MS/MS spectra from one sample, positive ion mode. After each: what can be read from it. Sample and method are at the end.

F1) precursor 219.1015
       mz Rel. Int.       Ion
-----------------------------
 129.0698        14 C10H9+ (C3H6O3 lost)
 131.0854        27 C10H11+ (C3H4O3 lost)
 141.0697        17 C11H9+ (C2H6O3 lost)
 157.0647        17 C11H9O+ (C2H6O2 lost)
 159.0803        29 C11H11O+ (C2H4O2 lost)
 169.0644        14 C12H9O+ (CH6O2 lost)
 174.0673        45 C11H10O2+•
 189.0907       100 C12H13O2+ (CH2O lost)
 201.0907        43 C13H13O2+ (H2O lost)
 219.1012        42 C13H15O3+ (precursor)
Annotation: Putatively 1-[3-hydroxy-2-(2-hydroxypropan-2-yl)-2,3-dihydro-1-benzofuran-5-yl]ethanone (C13H16O4, [M+H-H2O]+): CC(=O)c1ccc2c(c1)C(O)C(C(C)(C)O)O2. Compound class: Benzenoids > Benzene and substituted derivatives. It comes off at 3.5 min.

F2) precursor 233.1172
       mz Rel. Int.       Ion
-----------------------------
  91.0545        74   C7H7+
 105.0701        22   C8H9+
 117.0699       100   C9H9+
 131.0854        14 C10H11+
 145.1010        36 C11H13+ (C3H4O3 lost)
 155.0852        44 C12H11+ (C2H6O3 lost)
 173.0958        56 C12H13O+ (C2H4O2 lost)
 173.1319        29
 187.1115        48 C13H15O+ (CH2O2 lost)
 201.0901        26
Annotation: Tentative: Dihydrokavain (C14H16O3, [M+H]+), COC1=CC(=O)OC(CCc2ccccc2)C1, or a close isomer. Class: Phenylpropanoids and polyketides / Kavalactones. It comes off at 4.0 min.

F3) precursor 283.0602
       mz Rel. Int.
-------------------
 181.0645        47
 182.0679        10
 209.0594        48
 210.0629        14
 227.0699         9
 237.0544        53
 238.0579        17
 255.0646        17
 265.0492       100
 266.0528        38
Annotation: Unknown. It comes off at 4.3 min.

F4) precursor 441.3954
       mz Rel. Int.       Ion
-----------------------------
  55.0551        53   C4H7+
  57.0707        98   C4H9+
  69.0706       100   C5H9+
  71.0863        67  C5H11+
  81.0706        60   C6H9+
  83.0862        96  C6H11+
  85.1018        40  C6H13+
  95.0861        68  C7H11+
  97.1017        71  C7H13+
 121.1015        40
Annotation: MG 24:1, C27H52O4, [M+H]+ (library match). Compound class: monoacylglycerol. It comes off at 7.9 min.

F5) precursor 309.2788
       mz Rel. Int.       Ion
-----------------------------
  57.0706        36
  63.9631        55
  67.0548        39
  69.0704        78
  81.0704       100   C6H9+
  83.0860        85  C6H11+
  95.0858        91  C7H11+
  97.1014        69  C7H13+
 109.1013        53  C8H13+
 245.2258        36 C18H29+ (C2H8O2 lost)
Annotation: Level 3: C20H36O2 | [M+H]+ | FA 18:2 ethyl ester or isomer. Ambiguous: FA 20:2 fits too. Compound class: fatty acid ester. It comes off at 8.4 min.

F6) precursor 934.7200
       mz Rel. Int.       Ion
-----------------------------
  67.0547        86   C5H7+
  81.0703       100   C6H9+
  93.0702        46   C7H9+
  95.0858        93  C7H11+
 109.1013        39  C8H13+
 319.2239        56
 637.4799        89
 638.4821        64
 653.4722        77
 654.4775        57 C33H68NO11+
Annotation: Precursor ion composition C51H100NO13+; no structure assigned. It comes off at 10.6 min.

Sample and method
Source: Euphorbiaceae
Instrument: Q-Exactive Plus
Preparation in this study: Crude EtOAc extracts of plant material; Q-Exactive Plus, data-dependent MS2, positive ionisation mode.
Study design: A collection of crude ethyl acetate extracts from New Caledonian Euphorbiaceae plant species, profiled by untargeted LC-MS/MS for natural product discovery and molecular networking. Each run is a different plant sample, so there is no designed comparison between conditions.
Method: Q-Exactive Plus, ddMS2, positive mode
Material: plant crude extract
Setting: New Caledonia
Extract: ethyl acetate
Title: New Caledonian Euphorbiaceae part1
Tags: euphorbiaceae, new-caledonia
Repository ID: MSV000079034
